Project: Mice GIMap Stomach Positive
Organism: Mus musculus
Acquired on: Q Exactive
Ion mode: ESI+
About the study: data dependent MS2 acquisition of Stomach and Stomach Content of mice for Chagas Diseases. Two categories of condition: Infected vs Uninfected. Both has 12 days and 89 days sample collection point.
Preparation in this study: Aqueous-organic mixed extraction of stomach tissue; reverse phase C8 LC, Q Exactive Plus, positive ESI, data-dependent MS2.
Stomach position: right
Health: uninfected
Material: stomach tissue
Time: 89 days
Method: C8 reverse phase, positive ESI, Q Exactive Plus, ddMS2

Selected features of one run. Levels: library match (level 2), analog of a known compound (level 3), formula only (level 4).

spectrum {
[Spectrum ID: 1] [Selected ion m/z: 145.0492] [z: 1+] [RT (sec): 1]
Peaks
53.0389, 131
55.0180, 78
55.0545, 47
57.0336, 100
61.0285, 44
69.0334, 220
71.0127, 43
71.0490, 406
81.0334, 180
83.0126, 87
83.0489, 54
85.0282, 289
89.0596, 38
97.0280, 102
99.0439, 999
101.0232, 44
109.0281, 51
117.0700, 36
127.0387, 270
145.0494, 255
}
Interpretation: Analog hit: Monomethyl glutaric acid | COC(=O)CCCC(=O)O | [M+H-H2O]+ | delta +15.9949 | +O. That gives C6H9O4+. Probably an extra oxygen (hydroxylated or oxidized form); the site is not known. Treat the relationship as a lead only.
Peak formulas, by exact mass: 53.0389: C4H5+; 55.0180: C3H3O+; 55.0545: C4H7+; 57.0336: C3H5O+; 61.0285: C2H5O2+; 69.0334: C4H5O+; 71.0127: C3H3O2+; 71.0490: C4H7O+; 81.0334: C5H5O+; 83.0489: C5H7O+; 85.0282: C4H5O2+; 97.0280: C5H5O2+; 99.0439: C5H7O2+; 101.0232: C4H5O3+; 127.0387: C6H7O3+; 145.0494: C6H9O4+ (precursor)

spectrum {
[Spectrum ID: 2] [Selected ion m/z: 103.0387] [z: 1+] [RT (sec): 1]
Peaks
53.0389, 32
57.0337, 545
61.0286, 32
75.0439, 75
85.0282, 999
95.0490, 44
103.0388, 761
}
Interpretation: Ion C4H7O3+, likely [M+H]+ of C4H6O3; structure open. (p = 0.98).
Structure candidates for C4H6O3 [M+H]+, most likely first: 2-Oxobutyric acid, CCC(=O)C(=O)O (0.12); 3-hydroxy-2-methoxyprop-2-enal, COC(C=O)=CO (0.10); Methyl pyruvate, COC(=O)C(C)=O (0.05); Acetoacetic acid, CC(=O)CC(=O)O (0.04); none of these (0.69)
Peak formulas, by exact mass: 57.0337: C3H5O+; 75.0439: C3H7O2+; 85.0282: C4H5O2+; 103.0388: C4H7O3+ (precursor)

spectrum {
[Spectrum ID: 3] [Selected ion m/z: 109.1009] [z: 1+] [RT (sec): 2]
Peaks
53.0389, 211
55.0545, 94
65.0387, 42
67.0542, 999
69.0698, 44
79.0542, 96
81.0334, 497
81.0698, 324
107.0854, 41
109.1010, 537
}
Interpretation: The ion is C8H13+. (p = 1.00).
Peak formulas, by exact mass: 53.0389: C4H5+; 55.0545: C4H7+; 65.0387: C5H5+; 67.0542: C5H7+; 69.0698: C5H9+; 79.0542: C6H7+; 81.0698: C6H9+; 109.1010: C8H13+ (precursor)

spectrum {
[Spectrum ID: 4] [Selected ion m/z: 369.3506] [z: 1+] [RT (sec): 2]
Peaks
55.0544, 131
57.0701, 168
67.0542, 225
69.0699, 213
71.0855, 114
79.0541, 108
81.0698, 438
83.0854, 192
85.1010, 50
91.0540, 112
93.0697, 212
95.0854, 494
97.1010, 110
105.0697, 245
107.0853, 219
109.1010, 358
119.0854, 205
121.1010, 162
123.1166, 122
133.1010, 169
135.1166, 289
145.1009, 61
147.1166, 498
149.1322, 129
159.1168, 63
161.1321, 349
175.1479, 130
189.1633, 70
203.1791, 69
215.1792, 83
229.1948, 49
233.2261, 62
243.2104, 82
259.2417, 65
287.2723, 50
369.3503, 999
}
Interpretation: The ion is C27H45+. Likely class: Steroids and steroid derivatives. (p = 1.00).
Peak formulas, by exact mass: 55.0544: C4H7+; 57.0701: C4H9+; 67.0542: C5H7+; 69.0699: C5H9+; 71.0855: C5H11+; 79.0541: C6H7+; 81.0698: C6H9+; 83.0854: C6H11+; 85.1010: C6H13+; 91.0540: C7H7+; 93.0697: C7H9+; 95.0854: C7H11+; 97.1010: C7H13+; 105.0697: C8H9+; 107.0853: C8H11+; 109.1010: C8H13+; 119.0854: C9H11+; 121.1010: C9H13+; 123.1166: C9H15+; 133.1010: C10H13+; 135.1166: C10H15+; 145.1009: C11H13+; 147.1166: C11H15+; 149.1322: C11H17+; 159.1168: C12H15+; 161.1321: C12H17+; 175.1479: C13H19+; 189.1633: C14H21+; 203.1791: C15H23+; 215.1792: C16H23+; 229.1948: C17H25+; 233.2261: C17H29+; 243.2104: C18H27+; 259.2417: C19H31+; 287.2723: C21H35+; 369.3503: C27H45+ (precursor)

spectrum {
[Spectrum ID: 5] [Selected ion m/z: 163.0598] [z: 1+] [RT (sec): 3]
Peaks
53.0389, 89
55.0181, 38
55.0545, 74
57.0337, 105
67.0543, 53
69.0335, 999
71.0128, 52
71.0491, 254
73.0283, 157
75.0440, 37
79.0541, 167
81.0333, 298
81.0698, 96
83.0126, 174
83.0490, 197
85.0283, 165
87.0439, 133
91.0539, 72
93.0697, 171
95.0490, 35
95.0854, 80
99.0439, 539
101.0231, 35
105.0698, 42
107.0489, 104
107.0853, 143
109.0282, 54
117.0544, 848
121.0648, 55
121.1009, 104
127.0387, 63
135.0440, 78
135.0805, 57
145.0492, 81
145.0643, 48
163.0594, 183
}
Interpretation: The ion is C6H11O5+. (p = 1.00).
Peak formulas, by exact mass: 53.0389: C4H5+; 55.0545: C4H7+; 57.0337: C3H5O+; 67.0543: C5H7+; 69.0335: C4H5O+; 71.0128: C3H3O2+; 71.0491: C4H7O+; 73.0283: C3H5O2+; 81.0333: C5H5O+; 83.0126: C4H3O2+; 83.0490: C5H7O+; 85.0283: C4H5O2+; 87.0439: C4H7O2+; 99.0439: C5H7O2+; 109.0282: C6H5O2+; 117.0544: C5H9O3+; 127.0387: C6H7O3+; 145.0492: C6H9O4+; 163.0594: C6H11O5+ (precursor)

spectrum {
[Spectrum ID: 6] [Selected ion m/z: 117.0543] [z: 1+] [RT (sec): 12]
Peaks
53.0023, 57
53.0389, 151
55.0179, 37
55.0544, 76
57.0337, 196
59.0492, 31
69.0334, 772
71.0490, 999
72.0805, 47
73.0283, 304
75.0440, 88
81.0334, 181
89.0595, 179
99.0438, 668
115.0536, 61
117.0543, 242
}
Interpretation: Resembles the [M+H-H2O]+ spectrum of Monomethyl glutaric acid (COC(=O)CCCC(=O)O, m/z 129.0546); the precursor differs by -C. Ion formula C5H9O3+. The link is tentative.
Peak formulas, by exact mass: 53.0389: C4H5+; 55.0179: C3H3O+; 55.0544: C4H7+; 57.0337: C3H5O+; 59.0492: C3H7O+; 69.0334: C4H5O+; 71.0490: C4H7O+; 73.0283: C3H5O2+; 81.0334: C5H5O+; 99.0438: C5H7O2+; 117.0543: C5H9O3+ (precursor)

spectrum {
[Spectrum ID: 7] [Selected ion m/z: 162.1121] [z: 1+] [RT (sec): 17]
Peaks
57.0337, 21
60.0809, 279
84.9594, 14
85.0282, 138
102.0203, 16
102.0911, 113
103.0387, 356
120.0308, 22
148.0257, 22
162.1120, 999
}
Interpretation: The ion is C7H16NO3+. Likely class: Organonitrogen compounds. (p = 1.00).
Peak formulas, by exact mass: 57.0337: C3H5O+; 60.0809: C3H10N+; 85.0282: C4H5O2+; 102.0911: C5H12NO+; 103.0387: C4H7O3+; 162.1120: C7H16NO3+ (precursor)

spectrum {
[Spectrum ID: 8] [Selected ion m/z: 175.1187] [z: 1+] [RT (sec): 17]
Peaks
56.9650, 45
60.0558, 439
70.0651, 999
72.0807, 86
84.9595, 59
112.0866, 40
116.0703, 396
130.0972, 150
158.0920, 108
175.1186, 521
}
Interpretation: Level 2: Arginine | C6H14N4O2 | [M+H]+ | N=C(N)NCCCC(N)C(=O)O. Compound class: Carboxylic acids and derivatives.
Peak formulas, by exact mass: 70.0651: C4H8N+; 72.0807: C4H10N+; 112.0866: C5H10N3+; 116.0703: C5H10NO2+; 130.0972: C5H12N3O+; 158.0920: C6H12N3O2+; 175.1186: C6H15N4O2+ (precursor)

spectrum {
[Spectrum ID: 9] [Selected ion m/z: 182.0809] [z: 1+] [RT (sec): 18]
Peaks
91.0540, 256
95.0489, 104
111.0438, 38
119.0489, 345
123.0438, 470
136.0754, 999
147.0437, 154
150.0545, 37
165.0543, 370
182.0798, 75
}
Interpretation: The ion is C9H12NO3+. Likely class: Carboxylic acids and derivatives. (p = 1.00).
Peak formulas, by exact mass: 91.0540: C7H7+; 95.0489: C6H7O+; 119.0489: C8H7O+; 123.0438: C7H7O2+; 136.0754: C8H10NO+; 147.0437: C9H7O2+; 165.0543: C9H9O3+; 182.0798: C9H12NO3+ (precursor)

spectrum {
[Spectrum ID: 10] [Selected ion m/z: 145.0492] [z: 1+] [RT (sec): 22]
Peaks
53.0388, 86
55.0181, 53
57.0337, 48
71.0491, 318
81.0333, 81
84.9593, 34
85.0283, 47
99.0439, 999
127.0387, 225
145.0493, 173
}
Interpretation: The ion is C6H9O4+. (p = 1.00).
Peak formulas, by exact mass: 53.0388: C4H5+; 55.0181: C3H3O+; 57.0337: C3H5O+; 71.0491: C4H7O+; 81.0333: C5H5O+; 85.0283: C4H5O2+; 99.0439: C5H7O2+; 127.0387: C6H7O3+; 145.0493: C6H9O4+ (precursor)

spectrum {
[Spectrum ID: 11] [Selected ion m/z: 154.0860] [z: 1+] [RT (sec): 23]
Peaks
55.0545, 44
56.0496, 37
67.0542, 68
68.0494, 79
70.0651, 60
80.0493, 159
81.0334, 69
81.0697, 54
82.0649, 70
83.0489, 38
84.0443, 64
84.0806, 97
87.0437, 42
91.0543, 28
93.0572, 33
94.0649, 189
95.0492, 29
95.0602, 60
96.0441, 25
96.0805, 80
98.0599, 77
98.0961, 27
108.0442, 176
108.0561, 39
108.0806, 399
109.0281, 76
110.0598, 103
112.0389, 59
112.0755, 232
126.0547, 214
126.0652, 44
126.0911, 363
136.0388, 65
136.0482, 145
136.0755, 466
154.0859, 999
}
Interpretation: The ion is C8H12NO2+. (p = 1.00).
Peak formulas, by exact mass: 55.0545: C4H7+; 56.0496: C3H6N+; 67.0542: C5H7+; 68.0494: C4H6N+; 70.0651: C4H8N+; 80.0493: C5H6N+; 81.0334: C5H5O+; 81.0697: C6H9+; 82.0649: C5H8N+; 83.0489: C5H7O+; 84.0443: C4H6NO+; 84.0806: C5H10N+; 87.0437: C4H7O2+; 91.0543: C7H7+; 94.0649: C6H8N+; 95.0492: C6H7O+; 96.0441: C5H6NO+; 96.0805: C6H10N+; 98.0599: C5H8NO+; 98.0961: C6H12N+; 108.0442: C6H6NO+; 108.0806: C7H10N+; 109.0281: C6H5O2+; 110.0598: C6H8NO+; 112.0389: C5H6NO2+; 112.0755: C6H10NO+; 126.0547: C6H8NO2+; 126.0911: C7H12NO+; 136.0755: C8H10NO+; 154.0859: C8H12NO2+ (precursor)

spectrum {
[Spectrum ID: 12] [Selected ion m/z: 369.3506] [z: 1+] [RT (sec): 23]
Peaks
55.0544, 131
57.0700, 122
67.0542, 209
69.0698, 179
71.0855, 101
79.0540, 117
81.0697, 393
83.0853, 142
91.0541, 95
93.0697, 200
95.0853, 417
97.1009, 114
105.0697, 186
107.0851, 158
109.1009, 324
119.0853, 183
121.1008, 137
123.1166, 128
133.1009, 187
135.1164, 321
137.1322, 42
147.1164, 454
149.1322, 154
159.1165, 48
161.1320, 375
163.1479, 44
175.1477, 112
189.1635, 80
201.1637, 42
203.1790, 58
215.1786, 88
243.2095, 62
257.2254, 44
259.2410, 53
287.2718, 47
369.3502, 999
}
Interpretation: The ion is C27H45+. Likely class: Steroids and steroid derivatives. (p = 1.00).
Peak formulas, by exact mass: 55.0544: C4H7+; 57.0700: C4H9+; 67.0542: C5H7+; 69.0698: C5H9+; 71.0855: C5H11+; 79.0540: C6H7+; 81.0697: C6H9+; 83.0853: C6H11+; 91.0541: C7H7+; 93.0697: C7H9+; 95.0853: C7H11+; 97.1009: C7H13+; 105.0697: C8H9+; 107.0851: C8H11+; 109.1009: C8H13+; 119.0853: C9H11+; 121.1008: C9H13+; 123.1166: C9H15+; 133.1009: C10H13+; 135.1164: C10H15+; 137.1322: C10H17+; 147.1164: C11H15+; 149.1322: C11H17+; 159.1165: C12H15+; 161.1320: C12H17+; 163.1479: C12H19+; 175.1477: C13H19+; 189.1635: C14H21+; 201.1637: C15H21+; 203.1790: C15H23+; 215.1786: C16H23+; 243.2095: C18H27+; 257.2254: C19H29+; 259.2410: C19H31+; 287.2718: C21H35+; 369.3502: C27H45+ (precursor)

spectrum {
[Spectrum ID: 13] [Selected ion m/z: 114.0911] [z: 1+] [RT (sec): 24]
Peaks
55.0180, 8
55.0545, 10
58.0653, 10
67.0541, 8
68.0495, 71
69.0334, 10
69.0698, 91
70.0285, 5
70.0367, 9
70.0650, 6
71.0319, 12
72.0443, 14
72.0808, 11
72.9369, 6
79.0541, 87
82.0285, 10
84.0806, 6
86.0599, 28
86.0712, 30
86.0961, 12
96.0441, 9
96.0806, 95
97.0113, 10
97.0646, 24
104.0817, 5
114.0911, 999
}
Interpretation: The ion is C6H12NO+. May be an in-source fragment. (p = 1.00).
Peak formulas, by exact mass: 55.0180: C3H3O+; 55.0545: C4H7+; 58.0653: C3H8N+; 67.0541: C5H7+; 68.0495: C4H6N+; 69.0334: C4H5O+; 69.0698: C5H9+; 70.0285: C3H4NO+; 70.0650: C4H8N+; 72.0443: C3H6NO+; 72.0808: C4H10N+; 79.0541: C6H7+; 84.0806: C5H10N+; 86.0599: C4H8NO+; 86.0961: C5H12N+; 96.0806: C6H10N+; 97.0646: C6H9O+; 114.0911: C6H12NO+ (precursor)

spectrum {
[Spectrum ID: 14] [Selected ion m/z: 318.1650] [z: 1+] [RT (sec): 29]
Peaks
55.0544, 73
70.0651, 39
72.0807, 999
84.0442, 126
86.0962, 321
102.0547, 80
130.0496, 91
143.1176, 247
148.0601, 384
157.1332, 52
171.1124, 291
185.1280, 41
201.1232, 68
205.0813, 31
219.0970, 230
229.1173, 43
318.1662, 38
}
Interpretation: Ion C13H24N3O6+, likely [M+H]+ of C13H23N3O6; structure open. Likely class: Polypeptides. (p = 0.98).
Structure candidates for C13H23N3O6 [M+H]+, most likely first: Val-Ala-Glu, CC(NC(=O)C(N)C(C)C)C(=O)NC(CCC(=O)O)C(=O)O (0.22); none of these (0.78)
Peak formulas, by exact mass: 55.0544: C4H7+; 72.0807: C4H10N+; 84.0442: C4H6NO+; 86.0962: C5H12N+; 102.0547: C4H8NO2+; 130.0496: C5H8NO3+; 143.1176: C7H15N2O+; 148.0601: C5H10NO4+; 157.1332: C8H17N2O+; 171.1124: C8H15N2O2+; 185.1280: C9H17N2O2+; 201.1232: C9H17N2O3+; 219.0970: C8H15N2O5+; 229.1173: C10H17N2O4+; 318.1662: C13H24N3O6+ (precursor)

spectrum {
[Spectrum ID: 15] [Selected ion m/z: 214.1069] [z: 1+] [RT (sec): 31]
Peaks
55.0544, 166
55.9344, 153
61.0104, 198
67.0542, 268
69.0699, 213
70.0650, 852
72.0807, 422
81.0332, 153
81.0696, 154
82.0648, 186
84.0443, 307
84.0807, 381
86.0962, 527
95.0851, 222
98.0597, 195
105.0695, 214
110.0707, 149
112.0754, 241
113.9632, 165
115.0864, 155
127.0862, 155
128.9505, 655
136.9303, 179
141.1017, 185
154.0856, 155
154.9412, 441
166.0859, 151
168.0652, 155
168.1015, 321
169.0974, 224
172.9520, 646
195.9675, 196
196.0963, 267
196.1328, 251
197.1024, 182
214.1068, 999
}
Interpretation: The ion is C10H16NO4+. (p = 1.00).
Peak formulas, by exact mass: 55.0544: C4H7+; 67.0542: C5H7+; 69.0699: C5H9+; 70.0650: C4H8N+; 72.0807: C4H10N+; 81.0332: C5H5O+; 81.0696: C6H9+; 82.0648: C5H8N+; 84.0443: C4H6NO+; 84.0807: C5H10N+; 86.0962: C5H12N+; 95.0851: C7H11+; 98.0597: C5H8NO+; 105.0695: C8H9+; 112.0754: C6H10NO+; 154.0856: C8H12NO2+; 166.0859: C9H12NO2+; 168.0652: C8H10NO3+; 168.1015: C9H14NO2+; 196.0963: C10H14NO3+; 214.1068: C10H16NO4+ (precursor)

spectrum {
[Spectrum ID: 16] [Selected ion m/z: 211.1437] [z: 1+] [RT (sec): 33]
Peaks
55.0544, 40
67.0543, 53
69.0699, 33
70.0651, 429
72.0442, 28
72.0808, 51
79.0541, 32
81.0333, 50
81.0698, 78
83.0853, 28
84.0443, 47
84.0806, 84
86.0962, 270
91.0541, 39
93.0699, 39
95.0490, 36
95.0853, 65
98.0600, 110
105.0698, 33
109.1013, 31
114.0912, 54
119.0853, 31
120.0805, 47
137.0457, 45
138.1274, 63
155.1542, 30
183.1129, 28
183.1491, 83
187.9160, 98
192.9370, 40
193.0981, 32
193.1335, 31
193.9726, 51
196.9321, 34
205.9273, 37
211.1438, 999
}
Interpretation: The ion is C11H19N2O2+. Likely class: Carboxylic acids and derivatives. (p = 1.00).
Peak formulas, by exact mass: 55.0544: C4H7+; 67.0543: C5H7+; 69.0699: C5H9+; 70.0651: C4H8N+; 72.0442: C3H6NO+; 72.0808: C4H10N+; 79.0541: C6H7+; 81.0333: C5H5O+; 81.0698: C6H9+; 83.0853: C6H11+; 84.0443: C4H6NO+; 84.0806: C5H10N+; 86.0962: C5H12N+; 91.0541: C7H7+; 93.0699: C7H9+; 95.0490: C6H7O+; 95.0853: C7H11+; 98.0600: C5H8NO+; 105.0698: C8H9+; 109.1013: C8H13+; 114.0912: C6H12NO+; 119.0853: C9H11+; 120.0805: C8H10N+; 138.1274: C9H16N+; 155.1542: C9H19N2+; 183.1129: C9H15N2O2+; 183.1491: C10H19N2O+; 193.1335: C11H17N2O+; 211.1438: C11H19N2O2+ (precursor)

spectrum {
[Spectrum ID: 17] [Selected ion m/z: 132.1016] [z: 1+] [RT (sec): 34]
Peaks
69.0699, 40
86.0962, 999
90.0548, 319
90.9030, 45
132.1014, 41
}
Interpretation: The ion is C6H14NO2+. Likely class: Carboxylic acids and derivatives. May be an in-source fragment. (p = 1.00).
Peak formulas, by exact mass: 69.0699: C5H9+; 86.0962: C5H12N+; 90.0548: C3H8NO2+; 132.1014: C6H14NO2+ (precursor)

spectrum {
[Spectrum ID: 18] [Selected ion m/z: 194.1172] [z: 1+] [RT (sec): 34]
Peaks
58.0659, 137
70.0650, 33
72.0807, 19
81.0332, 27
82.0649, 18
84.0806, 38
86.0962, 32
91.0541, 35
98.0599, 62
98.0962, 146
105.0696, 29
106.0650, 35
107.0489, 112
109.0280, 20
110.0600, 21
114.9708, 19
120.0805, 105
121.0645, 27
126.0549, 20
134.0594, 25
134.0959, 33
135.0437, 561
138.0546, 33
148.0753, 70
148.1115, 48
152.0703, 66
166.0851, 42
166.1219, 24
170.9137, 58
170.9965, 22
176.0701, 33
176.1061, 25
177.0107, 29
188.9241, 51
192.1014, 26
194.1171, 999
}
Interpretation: The ion is C11H16NO2+. (p = 1.00).
Peak formulas, by exact mass: 58.0659: C3H8N+; 70.0650: C4H8N+; 81.0332: C5H5O+; 84.0806: C5H10N+; 86.0962: C5H12N+; 91.0541: C7H7+; 98.0599: C5H8NO+; 98.0962: C6H12N+; 105.0696: C8H9+; 106.0650: C7H8N+; 107.0489: C7H7O+; 120.0805: C8H10N+; 121.0645: C8H9O+; 134.0594: C8H8NO+; 134.0959: C9H12N+; 135.0437: C8H7O2+; 138.0546: C7H8NO2+; 148.0753: C9H10NO+; 148.1115: C10H14N+; 152.0703: C8H10NO2+; 166.0851: C9H12NO2+; 166.1219: C10H16NO+; 176.1061: C11H14NO+; 194.1171: C11H16NO2+ (precursor)
